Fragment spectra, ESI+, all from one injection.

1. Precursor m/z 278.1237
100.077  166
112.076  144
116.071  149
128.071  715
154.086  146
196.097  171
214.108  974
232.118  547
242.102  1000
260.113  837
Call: Likely formula C11H19NO7 ([M+H]+, ion C11H20NO7+). Likely class: Carboxylic acids and derivatives. Confidence 0.98. Retention 16 s.
Chance of each structure for C11H19NO7 [M+H]+: O=C(CN1CCCC1C(=O)O)C(O)C(O)C(O)CO (0.25); O=C(O)C1CCCN1CC1(O)OCC(O)C(O)C1O (0.12); N-(1-Deoxy-1-fructosyl)proline, O=C(O)C1CCCN1CC1(O)OC(CO)C(O)C1O (0.07); O=C(O)C1CCCN1C1C(O)OC(CO)C(O)C1O (0.05); none of these (0.51)
Peaks: 100.077 C5H10NO+; 112.076 C6H10NO+; 116.071 C5H10NO2+; 128.071 C6H10NO2+; 154.086 C8H12NO2+; 196.097 C10H14NO3+ (loss of CH6O4); 214.108 C10H16NO4+ (loss of CH2O2 + H2O); 232.118 C10H18NO5+ (loss of CH2O2); 242.102 C11H16NO5+ (loss of 2 H2O); 260.113 C11H18NO6+ (loss of H2O)

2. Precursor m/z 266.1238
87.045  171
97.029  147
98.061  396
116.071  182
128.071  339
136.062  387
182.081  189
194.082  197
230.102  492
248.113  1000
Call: Likely formula C10H19NO7 ([M+H]+, ion C10H20NO7+). Confidence 0.86. Retention 16 s.
Chance of each structure for C10H19NO7 [M+H]+: 1-[(3-carboxypropyl)amino]-1-deoxy-fructofuranose, O=C(O)CCCNCC1(O)OC(CO)C(O)C1O (0.19); O=C(O)CCCNCC1(O)OCC(O)C(O)C1O (0.07); O=CC(NCCCC(=O)O)C(O)C(O)C(O)CO (in silico) (0.04); O=C(O)CCCNC1C(O)OC(CO)C(O)C1O (0.04); none of these (0.66)
Peaks: 87.045 C4H7O2+; 97.029 C5H5O2+; 98.061 C5H8NO+; 116.071 C5H10NO2+; 128.071 C6H10NO2+; 182.081 C9H12NO3+ (loss of CH8O4); 194.082 C10H12NO3+ (loss of H8O4); 230.102 C10H16NO5+ (loss of 2 H2O); 248.113 C10H18NO6+ (loss of H2O)

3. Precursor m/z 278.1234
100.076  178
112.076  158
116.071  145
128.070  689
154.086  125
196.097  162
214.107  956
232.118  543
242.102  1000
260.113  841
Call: Likely formula C11H19NO7 ([M+H]+, ion C11H20NO7+). Likely class: Carboxylic acids and derivatives. Confidence 0.98. Retention 17 s.
Chance of each structure for C11H19NO7 [M+H]+: O=C(CN1CCCC1C(=O)O)C(O)C(O)C(O)CO (0.25); O=C(O)C1CCCN1CC1(O)OCC(O)C(O)C1O (0.12); N-(1-Deoxy-1-fructosyl)proline, O=C(O)C1CCCN1CC1(O)OC(CO)C(O)C1O (0.07); O=C(O)C1CCCN1C1C(O)OC(CO)C(O)C1O (0.05); none of these (0.51)
Peaks: 100.076 C5H10NO+; 112.076 C6H10NO+; 116.071 C5H10NO2+; 128.070 C6H10NO2+; 154.086 C8H12NO2+; 196.097 C10H14NO3+ (loss of CH6O4); 214.107 C10H16NO4+ (loss of CH2O2 + H2O); 232.118 C10H18NO5+ (loss of CH2O2); 242.102 C11H16NO5+ (loss of 2 H2O); 260.113 C11H18NO6+ (loss of H2O)

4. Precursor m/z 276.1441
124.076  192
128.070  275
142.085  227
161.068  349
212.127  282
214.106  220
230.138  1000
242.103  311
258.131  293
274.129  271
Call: Ion formula C12H22NO6+; adduct and structure open. Likely class: Carboxylic acids and derivatives. Confidence 1.00. Retention 24 s.
Chance of each structure for C12H23NO7 [M+H-H2O]+: CC(C)CC(NCC(=O)C(O)C(O)C(O)CO)C(=O)O (0.17); CC(C)CC(NC(C=O)C(O)C(O)C(O)CO)C(=O)O (0.16); none of these (0.67)
Peaks: 124.076 C7H10NO+; 128.070 C6H10NO2+; 230.138 C11H20NO4+ (loss of CH2O2); 242.103 C11H16NO5+ (loss of CH6O)

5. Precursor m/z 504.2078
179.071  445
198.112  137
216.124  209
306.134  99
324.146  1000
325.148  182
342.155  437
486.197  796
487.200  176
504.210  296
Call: Likely formula C22H33NO12 ([M+H]+, ion C22H34NO12+). Confidence 0.94. Retention 27 s.
Peaks: 179.071 C10H11O3+; 198.112 C10H16NO3+; 216.124 C10H18NO4+; 306.134 C16H20NO5+; 324.146 C16H22NO6+; 342.155 C16H24NO7+; 486.197 C22H32NO11+ (loss of H2O); 504.210 precursor

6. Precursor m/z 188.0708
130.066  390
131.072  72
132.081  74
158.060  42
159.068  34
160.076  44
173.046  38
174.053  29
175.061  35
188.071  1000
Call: Ion formula C11H10NO2+; adduct and structure open. Confidence 0.99. Retention 42 s.
Peaks: 130.066 C9H8N+ (loss of C2H2O2); 132.081 C9H10N+ (loss of C2O2); 158.060 C10H8NO+ (loss of CH2O); 160.076 C10H10NO+ (loss of CO); 188.071 precursor

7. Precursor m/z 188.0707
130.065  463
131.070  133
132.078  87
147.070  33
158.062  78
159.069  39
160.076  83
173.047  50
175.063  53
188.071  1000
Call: Ion formula C11H10NO2+; adduct and structure open. Confidence 0.99. Retention 45 s.
Peaks: 130.065 C9H8N+ (loss of C2H2O2); 160.076 C10H10NO+ (loss of CO); 173.047 C10H7NO2+•; 175.063 C10H9NO2+•; 188.071 precursor

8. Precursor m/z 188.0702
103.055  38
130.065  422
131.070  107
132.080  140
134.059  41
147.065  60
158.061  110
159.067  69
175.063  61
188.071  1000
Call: Ion formula C11H10NO2+; adduct and structure open. Confidence 0.99. Retention 46 s.
Peaks: 103.055 C8H7+ (loss of C3H3NO2); 130.065 C9H8N+ (loss of C2H2O2); 158.061 C10H8NO+ (loss of CH2O); 159.067 C10H9NO+•; 175.063 C10H9NO2+•; 188.071 precursor

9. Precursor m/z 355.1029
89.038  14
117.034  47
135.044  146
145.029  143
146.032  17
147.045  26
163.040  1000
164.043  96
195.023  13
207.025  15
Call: Level 2: Chlorogenic Acid | C16H18O9 | [M+H]+ | O=C(C=Cc1ccc(O)c(O)c1)OC1CC(O)(C(=O)O)CC(O)C1O The isomer Cryptochlorogenic acid (O=C(C=Cc1ccc(O)c(O)c1)OC1C(O)CC(O)(C(=O)O)CC1O) fits about as well. Compound class: Organooxygen compounds. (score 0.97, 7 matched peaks). Retention 55 s.
Peaks: 89.038 C7H5+; 117.034 C8H5O+; 135.044 C8H7O2+; 145.029 C9H5O2+; 163.040 C9H7O3+

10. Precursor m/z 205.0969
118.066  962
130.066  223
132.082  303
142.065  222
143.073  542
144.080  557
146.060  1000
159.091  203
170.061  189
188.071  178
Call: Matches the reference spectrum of Tryptophan. Formula C11H12N2O2, ion [M+H]+, structure NC(Cc1c[nH]c2ccccc12)C(=O)O. (Organoheterocyclic compounds / Indoles and derivatives). Retention 57 s.
Peaks: 118.066 C8H8N+ (loss of C3H5NO2); 130.066 C9H8N+ indolylmethyl (quinolinium); 132.082 C9H10N+ (loss of C2H3NO2); 142.065 C10H8N+ (loss of CH5NO2); 143.073 C10H9N+•; 144.080 C10H10N+ (loss of CH3NO2); 146.060 C9H8NO+ (loss of C2H5NO); 159.091 C10H11N2+ tryptophan immonium; 170.061 C11H8NO+ (loss of H2O + NH3); 188.071 C11H10NO2+ (loss of NH3)

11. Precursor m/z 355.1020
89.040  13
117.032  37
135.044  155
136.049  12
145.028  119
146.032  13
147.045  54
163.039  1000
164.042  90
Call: C16H18O9, seen as [M+H]+. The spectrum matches Chlorogenic Acid, O=C(C=Cc1ccc(O)c(O)c1)OC1CC(O)(C(=O)O)CC(O)C1O (MSI level 2). The isomer Cryptochlorogenic acid (O=C(C=Cc1ccc(O)c(O)c1)OC1C(O)CC(O)(C(=O)O)CC1O) fits about as well. (Organic oxygen compounds > Organooxygen compounds). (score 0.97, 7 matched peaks). Retention 58 s.
Peaks: 135.044 C8H7O2+; 145.028 C9H5O2+; 163.039 C9H7O3+

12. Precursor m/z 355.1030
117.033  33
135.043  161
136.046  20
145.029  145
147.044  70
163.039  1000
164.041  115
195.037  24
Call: Level 2: Chlorogenic Acid | C16H18O9 | [M+H]+ | c1(O)ccc(C=CC(=O)OC2CC(O)(C(=O)O)CC(O)C2O)cc1O The isomer Cryptochlorogenic acid (O=C(C=Cc1ccc(O)c(O)c1)OC1C(O)CC(O)(C(=O)O)CC1O) fits about as well. Compound class: Organic oxygen compounds > Organooxygen compounds. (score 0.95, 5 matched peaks). Retention 60 s.
Peaks: 117.033 C8H5O+; 145.029 C9H5O2+; 163.039 C9H7O3+

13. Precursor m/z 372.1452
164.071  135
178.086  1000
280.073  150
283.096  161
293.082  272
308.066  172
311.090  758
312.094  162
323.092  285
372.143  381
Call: Likely formula C20H21NO6 ([M+H]+, ion C20H22NO6+). Confidence 0.95. Retention 86 s.
Chance of each structure for C20H21NO6 [M+H]+: COc1ccc2c(c1OC)C(=O)OC2C1c2cc(O)c(O)cc2CCN1C (in silico) (0.20); none of these (0.80)
Peaks: 164.071 C9H10NO2+; 178.086 C10H12NO2+; 280.073 C17H12O4+•; 283.096 C17H15O4+ (loss of C3H7NO2); 293.082 C18H13O4+ (loss of C2H9NO2); 323.092 C19H15O5+ (loss of CH7NO); 372.143 precursor

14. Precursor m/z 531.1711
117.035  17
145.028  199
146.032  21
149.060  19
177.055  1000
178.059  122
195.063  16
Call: Ion formula C23H31O14+; adduct and structure open. Confidence 1.00. Retention 101 s.
Peaks: 145.028 C9H5O2+; 177.055 C10H9O3+

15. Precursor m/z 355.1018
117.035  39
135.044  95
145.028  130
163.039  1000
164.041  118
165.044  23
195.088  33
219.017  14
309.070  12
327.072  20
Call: [M+H]+ of Chlorogenic Acid (C16H18O9); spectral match. C(=O)(O)C1(O)CC(O)C(O)C(OC(=O)C=Cc2ccc(O)c(O)c2)C1 The isomer Cryptochlorogenic acid (O=C(C=Cc1ccc(O)c(O)c1)OC1C(O)CC(O)(C(=O)O)CC1O) fits about as well. (Organic oxygen compounds / Organooxygen compounds). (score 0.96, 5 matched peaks). Retention 126 s.
Peaks: 117.035 C8H5O+; 135.044 C8H7O2+; 145.028 C9H5O2+; 163.039 C9H7O3+

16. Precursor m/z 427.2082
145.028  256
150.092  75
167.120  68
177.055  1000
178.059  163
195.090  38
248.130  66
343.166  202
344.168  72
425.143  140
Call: Likely formula C20H30N2O8 ([M+H]+, ion C20H31N2O8+). Likely class: Cinnamic acids and derivatives. Confidence 0.93. Retention 132 s.
Chance of each structure for C20H30N2O8 [M+H]+: COc1cc(C=CC(=O)NCCCCNCC(=O)C(O)C(O)C(O)CO)ccc1O (in silico) (0.21); none of these (0.79)
Peaks: 150.092 C9H12NO+; 177.055 C10H9O3+; 343.166 C19H23N2O4+ (loss of CH8O4)

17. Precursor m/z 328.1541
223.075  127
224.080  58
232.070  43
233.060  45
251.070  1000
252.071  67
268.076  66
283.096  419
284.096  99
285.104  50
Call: Ion formula C19H22NO4+; adduct and structure open. Confidence 1.00. Retention 132 s.
Peaks: 233.060 C16H9O2+ (loss of C3H13NO2); 251.070 C16H11O3+ (loss of C3H11NO)

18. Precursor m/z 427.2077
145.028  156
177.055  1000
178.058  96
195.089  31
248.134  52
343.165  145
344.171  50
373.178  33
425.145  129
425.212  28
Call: Likely formula C20H30N2O8 ([M+H]+, ion C20H31N2O8+). Likely class: Cinnamic acids and derivatives. Confidence 0.94. Retention 133 s.
Chance of each structure for C20H30N2O8 [M+H]+: COc1cc(C=CC(=O)NCCCCNCC(=O)C(O)C(O)C(O)CO)ccc1O (in silico) (0.21); none of these (0.79)
Peaks: 145.028 C9H5O2+; 177.055 C10H9O3+; 343.165 C19H23N2O4+ (loss of CH8O4)

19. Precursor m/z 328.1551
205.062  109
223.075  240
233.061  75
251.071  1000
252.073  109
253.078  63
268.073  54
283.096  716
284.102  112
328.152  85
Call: Ion formula C19H22NO4+; adduct and structure open. Confidence 1.00. Retention 134 s.
Peaks: 223.075 C15H11O2+; 233.061 C16H9O2+ (loss of C3H13NO2); 251.071 C16H11O3+ (loss of C3H11NO); 283.096 C17H15O4+ (loss of C2H7N); 328.152 precursor

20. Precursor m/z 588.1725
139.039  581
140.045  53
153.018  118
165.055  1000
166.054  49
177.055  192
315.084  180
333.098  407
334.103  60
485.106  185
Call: Ion formula C28H30NO13+; adduct and structure open. Confidence 0.95. Retention 179 s.
Peaks: 139.039 C7H7O3+; 153.018 C7H5O4+; 165.055 C9H9O3+; 177.055 C10H9O3+; 333.098 C17H17O7+

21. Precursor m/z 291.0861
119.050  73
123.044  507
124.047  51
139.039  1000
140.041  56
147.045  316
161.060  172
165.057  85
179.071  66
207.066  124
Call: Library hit: epicatechin; C15H14O6; [M+H]+; Oc1cc(O)c2c(c1)OC(c1ccc(O)c(O)c1)C(O)C2. The isomer 3`,4,4`,5,7-Pentahydroxyflavan (Oc1cc(O)c2c(c1)OC(c1ccc(O)c(O)c1)CC2O) fits about as well. (Phenylpropanoids and polyketides > Flavonoids). Retention 184 s.
Peaks: 119.050 C8H7O+; 123.044 C7H7O2+; 139.039 C7H7O3+; 147.045 C9H7O2+; 161.060 C10H9O2+; 179.071 C10H11O3+; 207.066 C11H11O4+ (loss of C4H4O2)

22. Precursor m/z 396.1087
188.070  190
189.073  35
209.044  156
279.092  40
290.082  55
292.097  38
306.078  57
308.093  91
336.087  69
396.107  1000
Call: Unassigned. Retention 186 s.

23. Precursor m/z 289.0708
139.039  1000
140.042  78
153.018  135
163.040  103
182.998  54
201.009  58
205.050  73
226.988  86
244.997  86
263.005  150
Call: Ion formula C15H13O6+; adduct and structure open. Likely class: Flavonoids. Confidence 1.00. Retention 196 s.
Chance of each structure: Epigallocatechin, Oc1cc(O)c2c(c1)OC(c1cc(O)c(O)c(O)c1)C(O)C2 as [M+H-H2O]+ (0.30); O=C1C=CC(C2Oc3cc(O)cc(O)c3CC2O)=CC1=O as [M+H]+ (0.05); none of these (0.65)
Peaks: 139.039 C7H7O3+; 153.018 C7H5O4+; 163.040 C9H7O3+; 205.050 C11H9O4+ (loss of C4H4O2)

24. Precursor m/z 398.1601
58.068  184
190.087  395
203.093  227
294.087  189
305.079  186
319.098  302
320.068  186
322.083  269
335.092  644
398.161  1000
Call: Ion formula C22H24NO6+; adduct and structure open. Confidence 0.99. Retention 220 s.
Chance of each structure: COc1ccc2c(c1OC)C(=O)OC2C1c2cc3c(cc2CC[N+]1(C)C)OCO3 as [M]+ (0.26); COc1ccc2c(c1OC)C(=O)OC2C1c2c(cc3c(c2C)OCO3)CCN1C as [M+H]+ (0.06); none of these (0.68)
Peaks: 190.087 C11H12NO2+; 203.093 C12H13NO2+•; 319.098 C20H15O4+ (loss of C2H9NO2); 320.068 C19H12O5+•; 335.092 C20H15O5+ (loss of C2H9NO); 398.161 precursor

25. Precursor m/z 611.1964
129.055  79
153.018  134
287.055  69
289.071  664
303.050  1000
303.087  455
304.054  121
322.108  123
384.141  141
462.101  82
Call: Neohesperidin, COc1ccc(C2CC(=O)c3c(O)cc(OC4OC(CO)C(O)C(O)C4OC4OC(C)C(O)C(O)C4O)cc3O2)cc1O or a close isomer (C28H34O15, [M+H]+). Likely class: Flavonoids. Confidence 0.93. Retention 221 s.
Chance of each structure for C28H34O15 [M+H]+: Neohesperidin, COc1ccc(C2CC(=O)c3c(O)cc(OC4OC(CO)C(O)C(O)C4OC4OC(C)C(O)C(O)C4O)cc3O2)cc1O (0.48); Hesperidin, COc1ccc(C2CC(=O)c3c(O)cc(OC4OC(COC5OC(C)C(O)C(O)C5O)C(O)C(O)C4O)cc3O2)cc1O (0.10); COc1cc(O)cc(C2CC(=O)c3c(O)cc(OC4OC(CO)C(O)C(O)C4OC4OC(C)C(O)C(O)C4O)cc3O2)c1 (0.05); none of these (0.37)
Peaks: 129.055 C6H9O3+; 153.018 C7H5O4+; 287.055 C15H11O6+; 289.071 C15H13O6+; 303.050 C15H11O7+; 303.087 C16H15O6+; 384.141 C18H24O9+•

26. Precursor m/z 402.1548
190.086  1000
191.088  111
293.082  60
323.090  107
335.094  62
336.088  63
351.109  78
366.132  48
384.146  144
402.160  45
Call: Likely formula C21H23NO7 ([M+H]+, ion C21H24NO7+). Confidence 0.96. Retention 227 s.
Chance of each structure for C21H23NO7 [M+H]+: COc1ccc(C(O)C2c3cc4c(cc3CCN2C)OCO4)c(C(=O)O)c1OC (in silico) (0.17); none of these (0.83)
Peaks: 190.086 C11H12NO2+; 293.082 C18H13O4+; 336.088 C19H14NO5+ (loss of C2H10O2); 384.146 C21H22NO6+ (loss of H2O); 402.160 precursor

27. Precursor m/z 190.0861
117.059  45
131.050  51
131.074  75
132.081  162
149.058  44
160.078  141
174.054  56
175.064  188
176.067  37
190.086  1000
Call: Best ion formula, uncertain: C11H12NO2+. May be an in-source fragment. Confidence 0.78. Retention 227 s.
Peaks: 131.050 C9H7O+ (loss of C2H5NO); 132.081 C9H10N+ (loss of C2H2O2); 174.054 C10H8NO2+ (loss of CH4); 175.064 C10H9NO2+•; 190.086 precursor

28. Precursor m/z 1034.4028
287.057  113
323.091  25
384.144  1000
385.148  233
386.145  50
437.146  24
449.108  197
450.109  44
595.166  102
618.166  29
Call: No annotation. Retention 227 s.

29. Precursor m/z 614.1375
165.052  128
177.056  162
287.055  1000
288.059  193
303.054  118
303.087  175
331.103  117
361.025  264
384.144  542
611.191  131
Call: Unassigned. Retention 228 s.

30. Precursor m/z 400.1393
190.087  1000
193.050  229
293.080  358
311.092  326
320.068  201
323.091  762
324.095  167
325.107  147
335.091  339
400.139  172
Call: Likely formula C21H21NO7 ([M+H]+, ion C21H22NO7+). Confidence 0.91. Retention 233 s.
Chance of each structure for C21H21NO7 [M+H]+: COc1ccc2c(c1OC)C(=O)OC2C1c2cc3c(cc2CC[N+]1(C)[O-])OCO3 (in silico) (0.17); none of these (0.83)
Peaks: 190.087 C11H12NO2+; 193.050 C10H9O4+; 311.092 C18H15O5+ (loss of C3H7NO2); 320.068 C19H12O5+•; 325.107 C19H17O5+ (loss of C2H5NO2); 335.091 C20H15O5+ (loss of CH7NO2); 400.139 precursor

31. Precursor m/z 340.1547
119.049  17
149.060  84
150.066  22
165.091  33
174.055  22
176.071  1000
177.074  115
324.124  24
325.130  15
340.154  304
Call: Likely formula C20H21NO4 ([M+H]+, ion C20H22NO4+). Confidence 0.89. Retention 257 s.
Chance of each structure for C20H21NO4 [M+H]+: Canadine, COc1ccc2c(c1OC)CN1CCc3cc4c(cc3C1C2)OCO4 (0.26); none of these (0.74)
Peaks: 149.060 C9H9O2+; 176.071 C10H10NO2+; 340.154 precursor

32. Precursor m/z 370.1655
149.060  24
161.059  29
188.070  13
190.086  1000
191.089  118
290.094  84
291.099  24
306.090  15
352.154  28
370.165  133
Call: Likely formula C21H23NO5 ([M+H]+, ion C21H24NO5+). Confidence 0.92. Retention 258 s.
Chance of each structure for C21H23NO5 [M+H]+: Canadaline, COc1ccc(CC2c3cc4c(cc3CCN2C)OCO4)c(C=O)c1OC (0.15); Allocryptopine, COc1ccc2c(c1OC)CN(C)CCc1cc3c(cc1C(=O)C2)OCO3 (0.06); COc1ccc2c(c1OC)COC2C1c2cc3c(cc2CCN1C)OCO3 (in silico) (0.04); none of these (0.75)
Peaks: 190.086 C11H12NO2+; 370.165 precursor

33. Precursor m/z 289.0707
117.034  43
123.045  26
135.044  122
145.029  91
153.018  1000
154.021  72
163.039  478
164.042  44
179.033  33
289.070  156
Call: Neutral formula C15H12O6 ([M+H]+); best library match Eriodictyol, SMILES O1c2cc(O)cc(O)c2C(=O)CC1c1ccc(O)c(O)c1. The isomer 3-(3,4-Dihydroxyphenyl)-1-(2,4,6-trihydroxyphenyl)prop-2-en-1-one (O=C(C=Cc1ccc(O)c(O)c1)c1c(O)cc(O)cc1O) fits about as well. Belongs to Flavonoids. Retention 265 s.
Peaks: 117.034 C8H5O+; 123.045 C7H7O2+; 135.044 C8H7O2+; 145.029 C9H5O2+; 153.018 C7H5O4+; 163.039 C9H7O3+; 179.033 C9H7O4+; 289.070 precursor

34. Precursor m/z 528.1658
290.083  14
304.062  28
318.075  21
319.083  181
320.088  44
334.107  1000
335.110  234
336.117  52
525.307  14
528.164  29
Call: Unassigned. Retention 269 s.

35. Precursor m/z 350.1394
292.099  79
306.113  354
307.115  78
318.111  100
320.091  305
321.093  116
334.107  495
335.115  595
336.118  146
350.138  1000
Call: Putatively 13-Methylberberine (C21H20NO4, [M]+): COc1ccc2c(C)c3[n+](cc2c1OC)CCc1cc2c(cc1-3)OCO2. Class: Alkaloids and derivatives / Protoberberine alkaloids and derivatives. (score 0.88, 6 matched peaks). Retention 285 s.
Peaks: 306.113 C19H16NO3+ (loss of C2H4O); 320.091 C19H14NO4+ (loss of C2H6); 334.107 C20H16NO4+ (loss of CH4); 335.115 C20H17NO4+•; 350.138 precursor

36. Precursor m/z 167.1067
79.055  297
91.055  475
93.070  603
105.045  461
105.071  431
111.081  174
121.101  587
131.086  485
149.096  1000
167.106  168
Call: Ion formula C10H15O2+; adduct and structure open. Confidence 1.00. Retention 298 s.
Peaks: 79.055 C6H7+ (loss of C4H8O2); 91.055 C7H7+ (loss of C3H8O2); 93.070 C7H9+ (loss of C3H6O2); 105.071 C8H9+ (loss of C2H6O2); 111.081 C7H11O+ (loss of C3H4O); 121.101 C9H13+ (loss of CH2O2); 131.086 C10H11+ (loss of 2 H2O); 149.096 C10H13O+ (loss of H2O); 167.106 precursor

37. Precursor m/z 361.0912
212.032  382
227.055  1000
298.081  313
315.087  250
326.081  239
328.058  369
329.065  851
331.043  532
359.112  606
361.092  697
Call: Likely formula C18H16O8 ([M+H]+, ion C18H17O8+). Confidence 0.94. Retention 304 s.
Peaks: 212.032 C9H8O6+•; 227.055 C10H11O6+; 315.087 C17H15O6+ (loss of CH2O2); 328.058 C17H12O7+•; 329.065 C17H13O7+ (loss of CH4O); 361.092 precursor

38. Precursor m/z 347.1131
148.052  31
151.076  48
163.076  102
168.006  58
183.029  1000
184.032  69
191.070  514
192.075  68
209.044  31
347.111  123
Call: Likely formula C18H18O7 ([M+H]+, ion C18H19O7+). Confidence 1.00. Retention 306 s.
Peaks: 151.076 C9H11O2+; 163.076 C10H11O2+; 183.029 C8H7O5+; 191.070 C11H11O3+; 347.111 precursor

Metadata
Source given for the study: food metagenome
Mass spectrometer: maXis
Study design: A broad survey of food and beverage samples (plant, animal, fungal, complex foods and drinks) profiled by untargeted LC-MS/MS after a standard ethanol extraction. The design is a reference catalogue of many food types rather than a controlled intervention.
Setting: solid material, frozen
Extract: ethanol-water (19:1)
Food category: food_source_plant
Material: Tea_herbal
Method: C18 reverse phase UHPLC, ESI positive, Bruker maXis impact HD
Dataset: GFOP - Food - Beverage - Data set 1
MassIVE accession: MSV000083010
